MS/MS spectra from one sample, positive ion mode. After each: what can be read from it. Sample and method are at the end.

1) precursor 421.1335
strong (>30%): 127.0390 [C6H7O3+]
medium (5-30%): 259.1651
weak (<5%): 69.0341 [C4H5O+] 69.9970 81.0453 85.0290 [C4H5O2+] 87.0444 [C4H7O2+] 97.0287 [C5H5O2+] 125.0712 289.0912
-> Level 2: C17H24O12 | [M+H]+ | Cc1occc(=O)c1OC1OC(COC2OCC(O)(CO)C2O)C(O)C(O)C1O No standard was run, so an isomer is possible. Collision energy 27.5.

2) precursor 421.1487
strong (>30%): 123.0441 [C7H7O2+] 153.0544 [C8H9O3+]
medium (5-30%): 69.0342 [C4H5O+] 95.0496 [C6H7O+] 149.0595 [C9H9O2+] 167.0702 [C9H11O3+] 289.1067 [C16H17O5+ (C5H8O4 lost)]
weak (<5%): 97.0288 [C5H5O2+] 137.0596 [C8H9O2+] 165.0545 [C9H9O3+]
-> C21H25O9+; most likely C21H24O9 as [M+H]+. No structure assigned. (p = 0.97). Collision energy 27.5.

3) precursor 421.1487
strong (>30%): 107.0494 [C7H7O+]
medium (5-30%): 165.0545 [C9H9O3+] 177.0545 [C10H9O3+] 195.0652 [C10H11O4+] 219.0651 [C12H11O4+] 301.1068 [C17H17O5+ (C4H8O4 lost)] 325.1067 [C19H17O5+ (C2H8O4 lost)] 337.1069 [C20H17O5+ (CH8O4 lost)] 349.1068 [C21H17O5+ (H8O4 lost)]
weak (<5%): 271.0964 [C16H15O4+ (C5H10O5 lost)]
-> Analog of Nothofagin (O=C(CCc1ccc(O)cc1)c1c(O)cc(O)c(C2OC(CO)C(O)C(O)C2O)c1O); mass difference -15.9949, -O. That gives C21H24O9 ([M+H]+). Most simply one oxygen fewer (a deoxy form), position undetermined. The scaffold is a hypothesis. Collision energy 27.5.

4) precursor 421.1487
strong (>30%): 91.0547 [C7H7+] 103.0545 [C8H7+] 131.0491 [C9H7O+] 237.0913 [C16H13O2+ (C5H12O7 lost)] 265.0855 283.0961 [C17H15O4+ (C4H10O5 lost)]
medium (5-30%): 179.0333 [C9H7O4+] 255.1014 [C16H15O3+ (C5H10O6 lost)] 279.1006 [C18H15O3+ (C3H10O6 lost)] 307.0955 [C19H15O4+ (C2H10O5 lost)]
-> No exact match. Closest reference: Coatlin A, O=C(c1ccc(O)c(C2OC(CO)C(O)C(O)C2O)c1O)C(O)Cc1ccc(O)cc1 ([M+H]+ 437.1442), shifted by -15.9949 (-O). Likely C21H24O9, observed as [M+H]+. Reads as one oxygen fewer (a deoxy form). The formula is firmer than the structure. Collision energy 27.5.

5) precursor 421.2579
strong (>30%): 67.0549 [C5H7+] 79.0548 [C6H7+] 81.0704 [C6H9+] 91.0546 [C7H7+] 93.0703 [C7H9+] 95.0495 [C6H7O+] 109.1014 [C8H13+] 329.2105 [C21H29O3+ (C3H8O3 lost)] 403.2467 [C24H35O5+ (H2O lost)] 421.2574 [C24H37O6+ precursor]
-> Ion formula C24H37O6+; adduct and structure open. (p = 0.99). Collision energy 27.5.

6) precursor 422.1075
strong (>30%): 70.0658 [C4H8N+] 106.0290 [C6H4NO+] 124.0393 [C6H6NO2+] 137.0232 [C7H5O3+] 250.0708 [C12H12NO5+ (C7H8O5 lost)] 268.0814 [C12H14NO6+ (C7H6O4 lost)]
medium (5-30%): 78.0344 [C5H4N+] 81.0340 [C5H5O+] 404.0967 [C19H18NO9+ (H2O lost)] 422.1055 [C19H20NO10+ precursor]
-> C19H20NO10+; most likely C19H19NO10 as [M+H]+. No structure assigned. (p = 0.97). Collision energy 27.5.

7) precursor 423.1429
strong (>30%): 101.0423 [C5H9S+] 172.0425 [C7H10NO2S+] 423.1429 [C16H27N2O9S+ precursor]
medium (5-30%): 69.0706 [C5H9+] 85.0289 [C4H5O2+] 140.0705 [C7H10NO2+] 214.0529 [C9H12NO3S+] 244.0640 [C10H14NO4S+ (C6H13NO5 lost)] 261.0901 [C10H17N2O4S+ (C6H10O5 lost)] 377.1372 [C15H25N2O7S+ (CH2O2 lost)]
-> C16H27N2O9S+; most likely C16H26N2O9S as [M+H]+. No structure assigned. (p = 0.93). Collision energy 27.5.

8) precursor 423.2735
strong (>30%): 67.0549 [C5H7+] 79.0548 [C6H7+] 81.0704 [C6H9+] 91.0547 [C7H7+] 93.0703 [C7H9+] 95.0859 [C7H11+] 97.0288 [C5H5O2+] 107.0858 [C8H11+] 121.1013 [C9H13+] 127.0389 [C6H7O3+]
-> Ion formula C24H39O6+; adduct and structure open. (p = 0.99). Collision energy 27.5.

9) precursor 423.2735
strong (>30%): 67.0549 [C5H7+] 79.0548 [C6H7+] 81.0704 [C6H9+] 91.0547 [C7H7+] 93.0703 [C7H9+] 95.0859 [C7H11+] 105.0701 [C8H9+] 107.0857 [C8H11+] 119.0856 [C9H11+] 121.1012 [C9H13+]
-> Ion formula C24H39O6+; adduct and structure open. (p = 0.99). Collision energy 27.5.

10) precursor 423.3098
strong (>30%): 123.0805 [C8H11O+] 179.1427 [C12H19O+] 331.2626 [C22H35O2+ (C3H8O3 lost)] 423.3102 [C25H43O5+ precursor]
medium (5-30%): 67.0550 [C5H7+] 81.0704 [C6H9+] 93.0703 [C7H9+] 95.0859 [C7H11+] 109.0651 [C7H9O+] 135.0803 [C9H11O+]
-> C25H43O5+; most likely C25H42O5 as [M+H]+. No structure assigned. (p = 0.82). Collision energy 27.5.
Possible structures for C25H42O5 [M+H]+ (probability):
0.16 CCCCCc1oc(C=CCCCCCCCCC(=O)OCC(O)CO)c(C)c1C (in silico)
0.84 something else

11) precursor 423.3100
strong (>30%): 123.0806 [C8H11O+] 179.1429 [C12H19O+] 331.2627 [C22H35O2+ (C3H8O3 lost)] 423.3105 [C25H43O5+ precursor]
medium (5-30%): 67.0550 [C5H7+] 69.0706 [C5H9+] 81.0704 [C6H9+] 95.0860 [C7H11+] 109.0651 [C7H9O+] 349.2736 [C22H37O3+ (C3H6O2 lost)]
-> C25H43O5+; most likely C25H42O5 as [M+H]+. No structure assigned. (p = 0.83). Collision energy 27.5.
Possible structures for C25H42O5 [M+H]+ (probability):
0.16 CCCCCc1oc(C=CCCCCCCCCC(=O)OCC(O)CO)c(C)c1C (in silico)
0.84 something else

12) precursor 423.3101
strong (>30%): 67.0549 [C5H7+] 81.0705 [C6H9+] 123.0805 179.1429 [C12H19O+] 331.2630 [C22H35O2+ (C3H8O3 lost)] 423.3117 [C25H43O5+ precursor]
medium (5-30%): 93.0704 [C7H9+] 95.0859 [C7H11+] 109.0651 109.1015 [C8H13+]
-> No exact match. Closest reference: MG 18:3 ([M+H]+ 353.2686), shifted by +70.0419 (+C4H6O). Ion C25H43O5+, neutral C25H42O5. Treat the relationship as a lead only. Collision energy 27.5.

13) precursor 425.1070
strong (>30%): 145.0282 [C9H5O2+] 177.0544 [C10H9O3+]
medium (5-30%): 89.0390 [C7H5+] 117.0336 [C8H5O+] 149.0596 [C9H9O2+] 261.0754 [C14H13O5+ (C5H8O6 lost)]
weak (<5%): 68.9977 109.0286 129.0181 215.0704
-> Ion formula C19H21O11+; adduct and structure open. (p = 0.99). Collision energy 27.5.

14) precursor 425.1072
strong (>30%): 145.0282 [C9H5O2+] 177.0544 [C10H9O3+]
medium (5-30%): 89.0390 [C7H5+] 117.0336 [C8H5O+] 149.0596 [C9H9O2+]
weak (<5%): 61.0292 68.9978 [C3HO2+] 129.0181 [C5H5O4+] 261.0752 425.1080 [C19H21O11+ precursor]
-> Ion formula C19H21O11+; adduct and structure open. (p = 0.99). Collision energy 27.5.

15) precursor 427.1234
strong (>30%): 145.0283 [C9H5O2+] 177.0545 [C10H9O3+] 427.1245 [C19H23O11+ precursor]
medium (5-30%): 71.0135 [C3H3O2+] 73.0291 [C3H5O2+] 85.0290 [C4H5O2+] 89.0390 [C7H5+] 117.0337 [C8H5O+] 149.0596 [C9H9O2+] 195.0286 [C9H7O5+]
-> Ion formula probably C19H23O11+. (p = 0.77). Collision energy 27.5.

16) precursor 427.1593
strong (>30%): 167.0701 [C9H11O3+] 175.0751 [C11H11O2+] 179.0338 [C9H7O4+] 205.0858 [C12H13O3+] 233.0806 [C13H13O4+ (C7H14O6 lost)] 265.1069 [C14H17O5+ (C6H10O5 lost)]
medium (5-30%): 103.0394 [C4H7O3+] 177.0545 [C10H9O3+] 216.0781 [C13H12O3+•] 247.0960 [C14H15O4+ (C6H12O6 lost)]
-> C20H27O10+; most likely C20H26O10 as [M+H]+. No structure assigned. (p = 0.72). Collision energy 27.5.

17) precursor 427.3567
strong (>30%): 165.0909 [C10H13O2+]
medium (5-30%): 69.0706 [C5H9+] 81.0705 [C6H9+] 95.0860 [C7H11+] 109.1014 [C8H13+] 137.0960 [C9H13O+] 149.0959 [C10H13O+] 205.1221 [C13H17O2+] 427.3567 [C29H47O2+ precursor]
weak (<5%): 67.0549 [C5H7+]
-> Ion formula C29H47O2+; adduct and structure open. (p = 1.00). Collision energy 27.5.
Possible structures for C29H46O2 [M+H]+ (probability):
0.46 CC(C)=CCCC(C)=CCCC(C)CCCC1(C)CCc2c(C)c(O)c(C)c(C)c2O1
0.06 CC(C)=CCCC(C)=CCCC(C)=CCCC(C)CCc1c(C)c(O)c(C)c(C)c1O
0.48 something else

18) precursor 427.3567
strong (>30%): 165.0909 [C10H13O2+]
medium (5-30%): 67.0550 [C5H7+] 69.0705 [C5H9+] 81.0705 [C6H9+] 95.0859 [C7H11+] 109.1014 [C8H13+] 137.0960 [C9H13O+] 205.1221 [C13H17O2+]
weak (<5%): 137.1321 427.3575 [C29H47O2+ precursor]
-> Ion formula C29H47O2+; adduct and structure open. (p = 1.00). Collision energy 27.5.
Possible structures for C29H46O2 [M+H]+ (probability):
0.46 CC(C)=CCCC(C)=CCCC(C)CCCC1(C)CCc2c(C)c(O)c(C)c(C)c2O1
0.06 CC(C)=CCCC(C)=CCCC(C)=CCCC(C)CCc1c(C)c(O)c(C)c(C)c1O
0.48 something else

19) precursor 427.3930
strong (>30%): 69.0706 [C5H9+] 81.0705 [C6H9+] 85.0652 [C5H9O+] 95.0860 [C7H11+] 107.0857 [C8H11+] 109.1015 [C8H13+] 121.1014 [C9H13+] 205.1942 [C15H25+] 427.3946 [C30H51O+ precursor]
medium (5-30%): 123.1170 [C9H15+]
-> C30H51O+; most likely C30H50O as [M+H]+. No structure assigned. (p = 0.94). Collision energy 27.5.
Possible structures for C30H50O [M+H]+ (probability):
0.48 Friedelin, CC1C(=O)CCC2C1(C)CCC1C2(C)CCC2(C)C3CC(C)(C)CCC3(C)CCC12C
0.08 Germanicol, CC1(C)C=C2C3CCC4C5(C)CCC(O)C(C)(C)C5CCC4(C)C3(C)CCC2(C)CC1
0.05 CC1C(=O)CCC2C1(C)CCC1(C)C3(C)CCC4(C)CCC(C)(C)CC4C3CCC21C
0.03 CC1CC(C)(C)CC2C1CCC1(C)C3CCC4(C)C(C)C(=O)CCC4C3(C)CCC21C
0.36 something else

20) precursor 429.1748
strong (>30%): 85.0289 [C4H5O2+] 127.0389 [C6H7O3+] 163.1116 [C11H15O+]
medium (5-30%): 69.0342 [C4H5O+] 81.0341 [C5H5O+] 87.0082 [C3H3O3+] 95.0495 [C6H7O+] 97.0288 [C5H5O2+] 109.0286 [C6H5O2+] 315.0497
-> C20H29O10+; most likely C20H28O10 as [M+H]+. No structure assigned. (p = 0.92). Collision energy 27.5.

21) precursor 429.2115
strong (>30%): 67.0549 [C5H7+] 79.0547 [C6H7+] 81.0341 [C5H5O+] 85.0290 [C4H5O2+] 95.0496 [C6H7O+] 97.0289 [C5H5O2+] 123.0442 [C7H7O2+] 193.1222 [C12H17O2+] 211.1324 [C12H19O3+] 235.1326 [C14H19O3+ (C7H14O6 lost)]
-> Ion formula C21H33O9+; adduct and structure open. (p = 0.96). Collision energy 27.5.

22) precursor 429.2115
strong (>30%): 81.0341 [C5H5O+] 97.0288 [C5H5O2+] 193.1222 [C12H17O2+] 211.1327 [C12H19O3+] 429.2106 [C21H33O9+ precursor]
medium (5-30%): 69.0342 [C4H5O+] 83.0861 [C6H11+] 85.0288 [C4H5O2+] 95.0496 [C6H7O+] 97.0652 [C6H9O+]
-> Ion formula C21H33O9+; adduct and structure open. (p = 0.99). Collision energy 27.5.

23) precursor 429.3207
strong (>30%): 57.0707 [C4H9+] 67.0549 [C5H7+] 71.0862 [C5H11+] 81.0705 [C6H9+] 85.1017 [C6H13+] 95.0859 [C7H11+] 97.0288 [C5H5O2+] 99.0444 [C5H7O2+] 127.0390 [C6H7O3+] 267.2680 [C18H35O+ (C6H10O5 lost)]
-> Ion formula C24H45O6+; adduct and structure open. (p = 0.97). Collision energy 27.5.

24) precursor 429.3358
strong (>30%): 69.0706 [C5H9+] 167.0703 [C9H11O3+]
medium (5-30%): 55.0551 [C4H7+] 57.0706 [C4H9+] 70.0016 83.0860 [C6H11+] 95.0860 [C7H11+] 97.1015 [C7H13+] 151.0751 [C9H11O2+] 429.3371 [C28H45O3+ precursor]
-> Ion formula C28H45O3+; adduct and structure open. (p = 0.99). Collision energy 27.5.

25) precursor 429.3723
strong (>30%): 165.0910 [C10H13O2+] 429.3725 [C29H49O2+ precursor]
medium (5-30%): 57.0707 [C4H9+] 71.0863 [C5H11+] 137.0961 [C9H13O+] 149.0959 [C10H13O+] 163.1117 [C11H15O+] 177.0909 [C11H13O2+] 191.1065 [C12H15O2+] 205.1221 [C13H17O2+]
-> Ion formula C29H49O2+; adduct and structure open. Likely class: Prenol lipids. (p = 0.99). Collision energy 27.5.
Possible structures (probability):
0.12 Cc1c(C)c2c(c(C)c1O)C=CC(C)(CCCC(C)CCCC(C)CCCC(C)C)O2 as [M+H]+
0.09 Tocopherylquinone, CC1=C(C)C(=O)C(CCC(C)(O)CCCC(C)CCCC(C)CCCC(C)C)=C(C)C1=O as [M+H-H2O]+
0.04 Cc1c(C)c2c(c(C)c1O)CCC(C)(CCCC(C)CCCC(C)CCCC(C)(C)O)O2 as [M+H-H2O]+
0.03 13-hydroxy-alpha-tocopherol, Cc1c(C)c2c(c(C)c1O)CCC(C)(CCCC(C)CCCC(C)CCCC(C)CO)O2 as [M+H-H2O]+
0.72 something else

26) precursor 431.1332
strong (>30%): 269.0805 [C16H13O4+ (C6H10O5 lost)]
medium (5-30%): 213.0908 [C14H13O2+] 254.0570
weak (<5%): 84.0813 118.0415 197.0595 [C13H9O2+] 226.0621 237.0543 [C15H9O3+ (C7H14O6 lost)] 253.0491 [C15H9O4+ (C7H14O5 lost)] 270.0839
-> Ononin, C22H22O9, [M+H]+, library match (level 2). SMILES COc1ccc(-c2coc3cc(OC4OC(CO)C(O)C(O)C4O)ccc3c2=O)cc1 Regioisomers cannot be ruled out by MS2. Collision energy 27.5.

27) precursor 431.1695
strong (>30%): 97.0652 [C6H9O+] 413.1599 [C23H25O7+ (H2O lost)] 431.1699 [C23H27O8+ precursor]
medium (5-30%): 178.0621 [C10H10O3+•] 311.0908 [C18H15O5+ (C5H12O3 lost)] 326.1136 [C19H18O5+•] 341.1382 [C20H21O5+ (C3H6O3 lost)] 367.1535 [C22H23O5+ (CH2O2 + H2O lost)] 385.1641 [C22H25O6+ (CH2O2 lost)] 413.1198
-> Ion formula C23H27O8+; adduct and structure open. (p = 1.00). Collision energy 27.5.

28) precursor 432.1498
strong (>30%): 97.0288 [C5H5O2+]
medium (5-30%): 124.0395 [C6H6NO2+] 127.0390 [C6H7O3+] 220.0602 [C11H10NO4+]
weak (<5%): 69.0344 85.0291 106.0290 [C6H4NO+] 107.0495 238.0707 400.1234 [C17H22NO10+ (CH4O lost)]
-> Ion formula C18H26NO11+; adduct and structure open. (p = 0.98). Collision energy 27.5.

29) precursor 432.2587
strong (>30%): 133.1012 [C10H13+] 204.0866 [C8H14NO5+] 234.1851 [C15H24NO+ (C6H14O7 lost)] 252.1956 [C15H26NO2+ (C6H12O6 lost)] 270.2061 [C15H28NO3+ (C6H10O5 lost)] 414.2481 [C21H36NO7+ (H2O lost)] 432.2591 [C21H38NO8+ precursor]
medium (5-30%): 56.0503 [C3H6N+] 85.0290 [C4H5O2+] 119.0858 [C9H11+]
-> C21H38NO8+; most likely C21H37NO8 as [M+H]+. No structure assigned. (p = 0.80). Collision energy 27.5.

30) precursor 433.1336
strong (>30%): 127.0390 [C6H7O3+]
medium (5-30%): 85.0290 [C4H5O2+]
weak (<5%): 69.0342 81.0341 97.0288 [C5H5O2+] 99.0444 [C5H7O2+] 103.0393 [C4H7O3+] 109.0286 128.0425 145.0493
-> C18H25O12+; most likely C18H24O12 as [M+H]+. No structure assigned. Likely class: Saccharolipids. (p = 0.97). Collision energy 27.5.
Possible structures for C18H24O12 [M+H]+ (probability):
0.30 Licoagroside B, Cc1occc(=O)c1OC1OC(COC(=O)CC(C)(O)CC(=O)O)C(O)C(O)C1O
0.70 something else
